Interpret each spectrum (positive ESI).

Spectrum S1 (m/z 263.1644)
(194.0938; 1000) C11H14O3+•
(155.0703; 922) C8H11O3+ (loss of C8H12)
(193.0861; 538) C11H13O3+ (loss of C5H10)
(263.1642; 462) C16H23O3+ precursor
(109.0649; 150) C7H9O+ (loss of C9H14O2)
(137.0598; 105) C8H9O2+ (loss of C8H14O)
(95.0856; 58) C7H11+ (loss of C9H12O3)
(109.1012; 58) C8H13+ (loss of C8H10O3)
(195.0974; 54)
Result: The ion is C16H23O3+. Elutes at 271 s.

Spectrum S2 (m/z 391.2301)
(177.0884; 1000) C7H9N6+
(207.0990; 752) C8H11N6O+ (loss of C7H20O5)
(149.0234; 340) C8H5O3+
(283.1514; 292)
(178.0924; 151)
(208.1024; 117)
(284.1544; 48)
(71.0856; 47) C5H11+
(167.0339; 44) C8H7O4+
(253.1411; 44)
(57.0702; 40) C4H9+
Result: [M+H]+ of C15H30N6O6: Hexa(methoxymethyl)melamine, COCN(COC)c1nc(N(COC)COC)nc(N(COC)COC)n1. Class: Organonitrogen compounds. Elutes at 272 s.
Ranked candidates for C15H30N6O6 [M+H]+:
- 0.90 Hexa(methoxymethyl)melamine, COCN(COC)c1nc(N(COC)COC)nc(N(COC)COC)n1
- 0.10 not listed

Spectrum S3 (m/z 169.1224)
(133.1012; 1000)
(151.1118; 603) C10H15O+ (loss of H2O)
(109.1012; 523) C8H13+ (loss of C2H4O2)
(107.0855; 273) C8H11+ (loss of C2H6O2)
(105.0699; 145) C8H9+ (loss of C2H8O2)
(91.0542; 124) C7H7+ (loss of C3H10O2)
(81.0699; 117) C6H9+ (loss of C4H8O2)
(123.1168; 96)
(134.1046; 87)
(169.1222; 86) C10H17O2+ precursor
(67.0544; 76) C5H7+ (loss of C5H10O2)
(93.0699; 73) C7H9+ (loss of C3H8O2)
(152.1153; 53)
Result: The ion is C10H17O2+. Class: Lactones. Elutes at 272 s.

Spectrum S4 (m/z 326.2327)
(109.1012; 1000) C8H13+
(135.0805; 958) C9H11O+ (loss of C9H21NO3)
(97.1012; 265) C7H13+
(205.1588; 167) C14H21O+ (loss of C4H11NO3)
(107.0856; 154) C8H11+
(130.0500; 106) C5H8NO3+ (loss of C13H24O)
(308.2220; 102) C18H30NO3+ (loss of H2O)
(104.0707; 90) C4H10NO2+
(86.0601; 83) C4H8NO+
(137.0962; 79) C9H13O+ (loss of C9H19NO3)
(187.1483; 74)
(149.1326; 74) C11H17+ (loss of C7H15NO4)
(121.1012; 72)
(223.1694; 56) C14H23O2+ (loss of C4H9NO2)
Result: Likely formula C18H31NO4 ([M+H]+, ion C18H32NO4+). Elutes at 274 s.

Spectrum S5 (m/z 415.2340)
(170.0600; 1000) C11H8NO+
(58.0654; 828) C3H8N+
(287.2005; 782) C19H27O2+ (loss of C3H4N4O2)
(312.1705; 513) C18H22N3O2+ (loss of C4H9NO2)
(212.1070; 298) C14H14NO+
(415.2323; 261) C22H31N4O4+ precursor
(171.1492; 231) C9H19N2O+
(255.1129; 216) C15H15N2O2+ (loss of C7H16N2O2)
(273.1236; 204) C15H17N2O3+ (loss of C7H14N2O)
(256.1808; 193) C16H22N3+ (loss of C6H9NO4)
(199.1443; 161) C10H19N2O2+
(121.1012; 155)
(302.1500; 144) C16H20N3O3+ (loss of C6H11NO)
(99.0441; 141) C5H7O2+
Result: Tentoxin, CC(C)CC1NC(=O)C(C)N(C)C(=O)CNC(=O)C(=Cc2ccccc2)N(C)C1=O or a close isomer (C22H30N4O4, [M+H]+). Class: Carboxylic acids and derivatives. Elutes at 274 s.
Ranked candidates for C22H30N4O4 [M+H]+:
- 0.31 Tentoxin, CC(C)CC1NC(=O)C(C)N(C)C(=O)CNC(=O)C(=Cc2ccccc2)N(C)C1=O
- 0.04 CC(C)CC1NC(=O)C(=Cc2ccccc2)N(C)C(=O)CNC(=O)C(C)N(C)C1=O
- 0.65 not listed

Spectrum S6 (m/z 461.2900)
(461.2900; 1000) C27H41O6+ precursor
(425.2680; 917) C27H37O4+ (loss of 2 H2O)
(283.1694; 867) C19H23O2+ (loss of C8H18O4)
(443.2787; 865) C27H39O5+ (loss of H2O)
(301.1797; 729) C19H25O3+ (loss of C8H16O3)
(311.1999; 429) C21H27O2+ (loss of C6H14O4)
(285.1850; 360) C19H25O2+ (loss of C8H16O4)
(407.2571; 345) C27H35O3+ (loss of 3 H2O)
(267.1745; 340) C19H23O+ (loss of C8H18O5)
(85.0648; 333) C5H9O+
(265.1589; 298)
(95.0855; 255) C7H11+
(113.0597; 237) C6H9O2+
(123.0805; 233) C8H11O+
Result: The ion is C27H41O6+. Elutes at 275 s.

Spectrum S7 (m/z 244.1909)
(86.0601; 1000) C4H8NO+ (loss of C9H18O2)
(71.0856; 851) C5H11+ (loss of C8H15NO3)
(104.0707; 567) C4H10NO2+ (loss of C9H16O)
(57.0702; 504) C4H9+ (loss of C9H17NO3)
(244.1909; 228) C13H26NO3+ precursor
(227.1101; 223)
(87.0441; 87) C4H7O2+ (loss of C9H19NO)
(113.1325; 85) C8H17+ (loss of C5H9NO3)
(181.1046; 82)
(141.1275; 69) C9H17O+ (loss of C4H9NO2)
(226.1803; 65) C13H24NO2+ (loss of H2O)
(123.1169; 61)
(149.1326; 53) C11H17+ (loss of C2H9NO3)
(81.0700; 46) C6H9+ (loss of C7H17NO3)
Result: Likely formula C13H25NO3 ([M+H]+, ion C13H26NO3+). Class: Carboxylic acids and derivatives. Elutes at 275 s.
Ranked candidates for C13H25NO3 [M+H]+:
- 0.13 C9:0 GABA, CCCCCCCCC(=O)NCCCC(=O)O (in silico)
- 0.87 not listed

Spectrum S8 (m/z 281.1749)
(155.0703; 1000) C8H11O3+ (loss of C8H14O)
(263.1644; 897) C16H23O3+ (loss of H2O)
(193.0861; 708) C11H13O3+ (loss of C5H12O)
(281.1750; 694) C16H25O4+ precursor
(109.1013; 468) C8H13+ (loss of C8H12O4)
(245.1538; 281) C16H21O2+ (loss of 2 H2O)
(235.1693; 236) C15H23O2+ (loss of CH2O2)
(137.0598; 212) C8H9O2+ (loss of C8H16O2)
(217.1588; 179) C15H21O+ (loss of CH2O2 + H2O)
(109.0649; 173) C7H9O+ (loss of C9H16O3)
(99.0805; 143) C6H11O+ (loss of C10H14O3)
(165.0911; 132) C10H13O2+ (loss of C6H12O2)
(153.0547; 124) C8H9O3+ (loss of C8H16O)
(71.0856; 113) C5H11+
Result: The ion is C16H25O4+. Elutes at 275 s.

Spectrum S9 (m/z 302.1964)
(83.0855; 1000) C6H11+
(185.1537; 201) C11H21O2+ (loss of C4H7NO3)
(167.1431; 194) C11H19O+ (loss of C4H9NO4)
(57.0702; 192) C4H9+
(69.0700; 144) C5H9+
(81.0700; 144) C6H9+
(97.1012; 142) C7H13+
(139.1482; 140) C10H19+ (loss of C5H9NO5)
(76.0394; 119) C2H6NO2+
(245.1748; 112) C13H25O4+ (loss of C2H3NO)
(242.1751; 111) C13H24NO3+ (loss of C2H4O2)
(302.1968; 106) C15H28NO5+ precursor
(111.0805; 74) C7H11O+ (loss of C8H17NO4)
(149.1326; 62) C11H17+ (loss of C4H11NO5)
Result: Likely formula C15H27NO5 ([M+H]+, ion C15H28NO5+). Class: Carboxylic acids and derivatives. Elutes at 276 s.

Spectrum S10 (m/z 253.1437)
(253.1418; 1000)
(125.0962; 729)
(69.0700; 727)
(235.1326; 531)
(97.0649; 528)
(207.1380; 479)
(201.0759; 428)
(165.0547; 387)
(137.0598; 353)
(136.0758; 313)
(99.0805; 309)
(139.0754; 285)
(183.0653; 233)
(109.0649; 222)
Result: Not annotated. Elutes at 277 s.

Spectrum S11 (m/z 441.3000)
(441.2988; 1000) C28H41O4+ precursor
(285.1852; 723) C19H25O2+ (loss of C9H16O2)
(123.1169; 561)
(85.0648; 508) C5H9O+
(81.0700; 489) C6H9+
(281.1540; 413) C19H21O2+ (loss of C9H20O2)
(423.2896; 402) C28H39O3+ (loss of H2O)
(95.0856; 386) C7H11+
(221.1329; 329) C17H17+
(69.0700; 317) C5H9+
(107.0856; 290) C8H11+
(263.1437; 285)
(109.1012; 260) C8H13+
(93.0699; 247) C7H9+
Result: Ion formula probably C28H41O4+. Elutes at 277 s.

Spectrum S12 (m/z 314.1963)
(137.1326; 1000) C10H17+ (loss of C6H11NO5)
(183.1381; 632) C11H19O2+ (loss of C5H9NO3)
(165.1275; 281) C11H17O+ (loss of C5H11NO4)
(95.0856; 272) C7H11+
(314.1965; 175) C16H28NO5+ precursor
(81.0699; 155) C6H9+
(109.1012; 83) C8H13+
(113.0597; 73) C6H9O2+
(243.1591; 70) C13H23O4+ (loss of C3H5NO)
(296.1856; 63) C16H26NO4+ (loss of H2O)
(138.1360; 55)
(254.1752; 52) C14H24NO3+ (loss of C2H4O2)
(184.1415; 43)
(109.0649; 42) C7H9O+
Result: The ion is C16H28NO5+. Elutes at 277 s.

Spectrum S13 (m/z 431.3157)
(271.2056; 1000) C19H27O+ (loss of C8H16O3)
(253.1951; 491) C19H25+ (loss of C8H18O4)
(413.3049; 360)
(431.3157; 168) C27H43O4+ precursor
(157.1012; 142) C12H13+
(272.2090; 127)
(121.1012; 100)
(355.2629; 100)
(147.1168; 87)
(159.1168; 86) C12H15+
(85.0648; 73)
(113.0597; 72)
(414.3083; 69)
(254.1984; 64)
Result: Level 3: related to the [M+H]+ ion of diosgenin, CC1CCC2(OC1)OC1CC3C4CC=C5CC(O)CCC5(C)C4CCC3(C)C1C2C, with +O (+15.9949 Da). Formula C27H42O4, [M+H]+. Treat the relationship as a lead only. Elutes at 277 s.

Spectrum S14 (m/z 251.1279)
(69.0700; 1000) C5H9+ (loss of C9H10O4)
(83.0128; 852) C4H3O2+ (loss of C10H16O2)
(95.0492; 843) C6H7O+ (loss of C8H12O3)
(137.0598; 811) C8H9O2+ (loss of C6H10O2)
(155.0703; 581) C8H11O3+ (loss of C6H8O)
(251.1279; 472) C14H19O4+ precursor
(233.1165; 447) C14H17O3+ (loss of H2O)
(153.0547; 305) C8H9O3+ (loss of C6H10O)
(177.0911; 289) C11H13O2+ (loss of C3H6O2)
(181.0496; 258) C9H9O4+ (loss of C5H10)
(165.0547; 227) C9H9O3+ (loss of C5H10O)
(232.1780; 218)
(205.1222; 216) C13H17O2+ (loss of CH2O2)
(201.0760; 214)
Result: The ion is C14H19O4+. Elutes at 277 s.

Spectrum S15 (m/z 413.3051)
(253.1951; 1000) C19H25+ (loss of C8H16O3)
(395.2944; 240) C27H39O2+ (loss of H2O)
(271.2058; 205) C19H27O+ (loss of C8H14O2)
(413.3044; 188) C27H41O3+ precursor
(254.1986; 131)
(147.1169; 98)
(157.1012; 95) C12H13+
(159.1168; 84) C12H15+
(109.1012; 71) C8H13+
(171.1168; 63) C13H15+
(121.1012; 61)
(337.2525; 60)
(85.0648; 57)
(113.0597; 52)
Result: Level 3: related to the [M+H-H2O]+ ion of diosgenin, CC1CCC2(OC1)OC1CC3C4CC=C5CC(O)CCC5(C)C4CCC3(C)C1C2C, with +O (+15.9949 Da). That gives C27H41O3+. The link is tentative. Co-elutes with S13, which gives this ion as a fragment: possibly formed in the source. Elutes at 278 s.

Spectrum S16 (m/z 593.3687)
(253.1950; 1000) C19H25+
(271.2057; 400) C19H27O+
(575.3575; 318) C33H51O8+ (loss of H2O)
(157.1012; 306) C12H13+
(433.2581; 270) C25H37O6+ (loss of C8H16O3)
(85.0284; 266) C4H5O2+
(147.1168; 140)
(159.1168; 112) C12H15+
(109.1012; 111) C8H13+
(121.1012; 111)
(254.1985; 102)
(145.0495; 97) C6H9O4+
(593.3674; 97) C33H53O9+ precursor
(85.0648; 96) C5H9O+
Result: The ion is C33H53O9+. Class: Steroids and steroid derivatives. Elutes at 278 s.

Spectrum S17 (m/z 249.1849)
(249.1850; 1000) C16H25O2+ precursor
(231.1744; 603) C16H23O+ (loss of H2O)
(99.0805; 363) C6H11O+ (loss of C10H14O)
(189.1638; 332) C14H21+ (loss of C2H4O2)
(135.0805; 287) C9H11O+ (loss of C7H14O)
(133.1012; 285)
(71.0856; 284) C5H11+ (loss of C11H14O2)
(117.0699; 228) C9H9+ (loss of C7H16O2)
(203.1796; 193) C15H23+ (loss of CH2O2)
(119.0856; 142) C9H11+ (loss of C7H14O2)
(93.0699; 141) C7H9+ (loss of C9H16O2)
(123.0805; 140) C8H11O+ (loss of C8H14O)
(213.1639; 129) C16H21+ (loss of 2 H2O)
(95.0492; 111) C6H7O+ (loss of C10H18O)
Result: The ion is C16H25O2+. Elutes at 278 s.

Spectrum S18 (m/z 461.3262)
(157.1223; 1000) C9H17O2+
(85.0648; 979) C5H9O+
(283.1696; 751)
(287.2007; 721) C19H27O2+ (loss of C9H18O3)
(301.1799; 675) C19H25O3+ (loss of C9H20O2)
(425.3134; 655)
(121.1012; 455)
(407.2988; 451)
(159.1169; 417) C12H15+
(285.1851; 417) C19H25O2+ (loss of C9H20O3)
(443.3188; 413)
(443.2759; 408)
(95.0856; 391) C7H11+
(173.1326; 372) C13H17+
Result: The ion is C28H45O5+. Elutes at 278 s.

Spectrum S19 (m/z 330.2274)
(86.0601; 1000) C4H8NO+
(83.0855; 932) C6H11+
(104.0706; 610) C4H10NO2+
(185.1537; 452) C11H21O2+ (loss of C6H11NO3)
(167.1431; 452) C11H19O+ (loss of C6H13NO4)
(270.2065; 397) C15H28NO3+ (loss of C2H4O2)
(330.2277; 388) C17H32NO5+ precursor
(69.0700; 211) C5H9+
(97.1012; 163) C7H13+
(111.0805; 157) C7H11O+
(57.0702; 154) C4H9+
(149.1326; 151) C11H17+ (loss of C6H15NO5)
(81.0699; 135) C6H9+
(288.2170; 128) C15H30NO4+ (loss of C2H2O)
Result: Likely formula C17H31NO5 ([M+H]+, ion C17H32NO5+). Elutes at 279 s.

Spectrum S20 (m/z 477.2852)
(477.2853; 1000) C27H41O7+ precursor
(83.0492; 999) C5H7O+
(283.1695; 732) C19H23O2+ (loss of C8H18O5)
(111.0442; 708) C6H7O2+
(459.2731; 591) C27H39O6+ (loss of H2O)
(129.0547; 382) C6H9O3+
(441.2621; 333) C27H37O5+ (loss of 2 H2O)
(85.0648; 327) C5H9O+
(55.0546; 306) C4H7+
(191.1069; 283) C12H15O2+
(113.0598; 262) C6H9O2+
(265.1590; 231)
(223.1485; 223) C17H19+
(423.2516; 221) C27H35O4+ (loss of 3 H2O)
Result: The ion is C27H41O7+. Elutes at 280 s.

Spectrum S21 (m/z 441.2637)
(283.1694; 1000) C19H23O2+ (loss of C8H14O3)
(83.0492; 700) C5H7O+
(111.0441; 282) C6H7O2+
(265.1589; 266) C19H21O+ (loss of C8H16O4)
(223.1487; 261) C17H19+
(55.0546; 180) C4H7+
(423.2452; 152)
(191.1067; 151) C12H15O2+
(81.0699; 149) C6H9+
(221.1329; 135) C17H17+
(169.1012; 135) C13H13+
(129.0546; 131) C6H9O3+
(183.1169; 130) C14H15+
(284.1728; 126)
Result: The ion is C27H37O5+. Elutes at 280 s.

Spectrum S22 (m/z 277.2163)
(277.2165; 1000) C18H29O2+ precursor
(95.0856; 585) C7H11+ (loss of C11H18O2)
(109.1013; 446) C8H13+ (loss of C10H16O2)
(121.1013; 339)
(93.0700; 287) C7H9+ (loss of C11H20O2)
(67.0544; 269) C5H7+
(107.0856; 269) C8H11+ (loss of C10H18O2)
(81.0700; 266) C6H9+ (loss of C12H20O2)
(135.1169; 243)
(149.0962; 206) C10H13O+ (loss of C8H16O)
(149.1326; 170) C11H17+ (loss of C7H12O2)
(259.2058; 164) C18H27O+ (loss of H2O)
(167.1067; 154) C10H15O2+ (loss of C8H14)
(133.1013; 152)
Result: The ion is C18H29O2+. Class: Fatty Acyls. Elutes at 281 s.

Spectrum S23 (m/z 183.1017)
(183.1017; 1000) C10H15O3+ precursor
(141.0547; 694) C7H9O3+ (loss of C3H6)
(139.0755; 213) C8H11O2+ (loss of C2H4O)
(125.0598; 165) C7H9O2+ (loss of C3H6O)
(165.0911; 157) C10H13O2+ (loss of H2O)
(113.9638; 132)
(123.0441; 132) C7H7O2+ (loss of C3H8O)
(95.0856; 123) C7H11+ (loss of C3H4O3)
(167.0704; 122) C9H11O3+ (loss of CH4)
(137.1326; 102)
(109.1013; 92) C8H13+ (loss of C2H2O3)
(133.1013; 87)
(81.0699; 74) C6H9+ (loss of C4H6O3)
(131.9743; 69)
Result: The ion is C10H15O3+. Elutes at 281 s.

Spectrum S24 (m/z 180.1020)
(180.1019; 1000) C10H14NO2+ precursor
(152.1070; 818) C9H14NO+ (loss of CO)
(153.1105; 56)
(120.0445; 53) C7H6NO+ (loss of C3H8O)
(56.9651; 38)
Result: Likely formula C10H13NO2 ([M+H]+, ion C10H14NO2+). Elutes at 282 s.
Ranked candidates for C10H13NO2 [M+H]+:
- 0.49 fusaric acid, CCCCc1ccc(C(=O)O)nc1
- 0.51 not listed

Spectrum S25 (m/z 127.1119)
(109.1012; 1000) C8H13+ (loss of H2O)
(69.0700; 410) C5H9+ (loss of C3H6O)
(67.0544; 374) C5H7+ (loss of C3H8O)
(57.0702; 231) C4H9+ (loss of C4H6O)
(81.0699; 138) C6H9+ (loss of C2H6O)
(110.1045; 76)
(127.1117; 76) C8H15O+ precursor
(83.0856; 50) C6H11+ (loss of C2H4O)
(71.0492; 42) C4H7O+ (loss of C4H8)
Result: The ion is C8H15O+. Elutes at 283 s.

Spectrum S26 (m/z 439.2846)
(123.1169; 1000)
(439.2857; 862) C28H39O4+ precursor
(421.2750; 447) C28H37O3+ (loss of H2O)
(81.0699; 408) C6H9+
(83.0855; 367) C6H11+
(403.2639; 348) C28H35O2+ (loss of 2 H2O)
(95.0856; 257) C7H11+
(69.0700; 204) C5H9+
(281.1538; 186) C19H21O2+ (loss of C9H18O2)
(279.1392; 185)
(55.0546; 172) C4H7+
(71.0856; 159) C5H11+
(253.1225; 158) C17H17O2+ (loss of C11H22O2)
(107.0856; 157) C8H11+
Result: The ion is C28H39O4+. Elutes at 283 s.

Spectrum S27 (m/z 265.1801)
(247.1689; 1000) C16H23O2+ (loss of H2O)
(99.0805; 969) C6H11O+ (loss of C10H14O2)
(71.0856; 795) C5H11+ (loss of C11H14O3)
(105.0700; 551) C8H9+ (loss of C8H16O3)
(219.1744; 457) C15H23O+ (loss of CH2O2)
(121.1013; 441)
(133.0649; 362) C9H9O+ (loss of C7H16O2)
(246.1854; 354)
(149.0962; 328) C10H13O+ (loss of C6H12O2)
(131.0857; 318) C10H11+ (loss of C6H14O3)
(201.1640; 252) C15H21+ (loss of CH2O2 + H2O)
(107.0856; 217) C8H11+ (loss of C8H14O3)
(151.0754; 207) C9H11O2+ (loss of C7H14O)
(122.0966; 194)
Result: The ion is C16H25O3+. Elutes at 287 s.

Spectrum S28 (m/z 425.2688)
(283.1694; 1000) C19H23O2+ (loss of C8H14O2)
(85.0648; 398) C5H9O+
(265.1590; 277) C19H21O+ (loss of C8H16O3)
(113.0598; 211) C6H9O2+
(223.1482; 205) C17H19+
(407.2544; 148)
(95.0856; 146) C7H11+
(81.0700; 140) C6H9+
(284.1729; 131)
(169.1012; 127) C13H13+
(107.0856; 120) C8H11+
(67.0544; 120) C5H7+
(69.0700; 117) C5H9+
(311.2005; 115) C21H27O2+ (loss of C6H10O2)
Result: The ion is C27H37O4+. Elutes at 289 s.

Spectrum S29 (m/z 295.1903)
(169.0860; 1000) C9H13O3+ (loss of C8H14O)
(207.1017; 981) C12H15O3+ (loss of C5H12O)
(277.1802; 971) C17H25O3+ (loss of H2O)
(123.0805; 928) C8H11O+ (loss of C9H16O3)
(167.0703; 831) C9H11O3+ (loss of C8H16O)
(109.1013; 738) C8H13+ (loss of C9H14O4)
(95.0856; 544) C7H11+
(277.2160; 340)
(278.0869; 315)
(277.0794; 279)
(130.0500; 259)
(244.0996; 202)
(81.0700; 163) C6H9+
(121.1012; 158)
Result: The ion is C17H27O4+. Elutes at 291 s.

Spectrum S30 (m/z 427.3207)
(285.1850; 1000) C19H25O2+ (loss of C9H18O)
(81.0700; 498) C6H9+
(409.2703; 489)
(95.0856; 483) C7H11+
(69.0700; 472) C5H9+
(85.0648; 456) C5H9O+
(107.0856; 434) C8H11+
(381.2778; 396) C26H37O2+ (loss of C2H6O)
(267.1742; 395) C19H23O+ (loss of C9H20O2)
(302.1874; 365) C19H26O3+•
(109.1013; 328) C8H13+
(123.1168; 298)
(133.1012; 238)
(113.0598; 237) C6H9O2+
Result: The ion is C28H43O3+. Elutes at 291 s.

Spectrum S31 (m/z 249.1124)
(95.0492; 1000) C6H7O+ (loss of C8H10O3)
(181.0496; 854) C9H9O4+ (loss of C5H8)
(163.0389; 623) C9H7O3+ (loss of C5H10O)
(59.0494; 611) C3H7O+ (loss of C11H10O3)
(231.1016; 531) C14H15O3+ (loss of H2O)
(121.0284; 336) C7H5O2+ (loss of C7H12O2)
(189.1638; 310)
(67.0544; 228) C5H7+ (loss of C9H10O4)
(189.0911; 161) C12H13O2+ (loss of C2H4O2)
(249.1124; 132) C14H17O4+ precursor
(231.1744; 132)
(133.1012; 117)
(165.0548; 110) C9H9O3+ (loss of C5H8O)
(203.1067; 106) C13H15O2+ (loss of CH2O2)
Result: The ion is C14H17O4+. Elutes at 293 s.

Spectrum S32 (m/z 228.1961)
(95.0855; 1000) C7H11+ (loss of C6H15NO2)
(175.1481; 780) C13H19+ (loss of 2 H2O + NH3)
(109.1012; 770) C8H13+ (loss of C5H13NO2)
(83.0855; 468) C6H11+ (loss of C7H15NO2)
(81.0699; 436) C6H9+ (loss of C7H17NO2)
(193.1588; 430) C13H21O+ (loss of H2O + NH3)
(97.1012; 347) C7H13+ (loss of C6H13NO2)
(67.0544; 291) C5H7+ (loss of C8H19NO2)
(69.0700; 259) C5H9+ (loss of C8H17NO2)
(228.1964; 253) C13H26NO2+ precursor
(133.1013; 210)
(119.0856; 186) C9H11+ (loss of C4H15NO2)
(55.0545; 173) C4H7+ (loss of C9H19NO2)
(151.1482; 157) C11H19+ (loss of C2H7NO2)
Result: The ion is C13H26NO2+. Class: Fatty Acyls. Elutes at 294 s.

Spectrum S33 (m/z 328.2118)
(137.1325; 1000) C10H17+ (loss of C7H13NO5)
(100.0757; 842) C5H10NO+
(95.0855; 418) C7H11+
(328.2111; 303) C17H30NO5+ precursor
(81.0699; 301) C6H9+
(165.1274; 209) C11H17O+ (loss of C6H13NO4)
(310.2007; 207) C17H28NO4+ (loss of H2O)
(86.0601; 173) C4H8NO+
(167.1430; 136) C11H19O+ (loss of C6H11NO4)
(83.0855; 135) C6H11+
(243.1593; 132) C13H23O4+ (loss of C4H7NO)
(109.1012; 123) C8H13+
(143.0815; 115)
(193.1224; 110) C12H17O2+ (loss of C5H13NO3)
Result: The ion is C17H30NO5+. Elutes at 296 s.

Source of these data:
Source: Alternaria
Mass spectrometer: Q Exactive
Preparation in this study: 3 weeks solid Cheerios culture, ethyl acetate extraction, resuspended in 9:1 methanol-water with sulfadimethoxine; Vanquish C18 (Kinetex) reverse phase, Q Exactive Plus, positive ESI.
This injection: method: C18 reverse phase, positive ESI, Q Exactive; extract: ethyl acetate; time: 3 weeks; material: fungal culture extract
Study: Chemical and Genetic Fungal Diversity
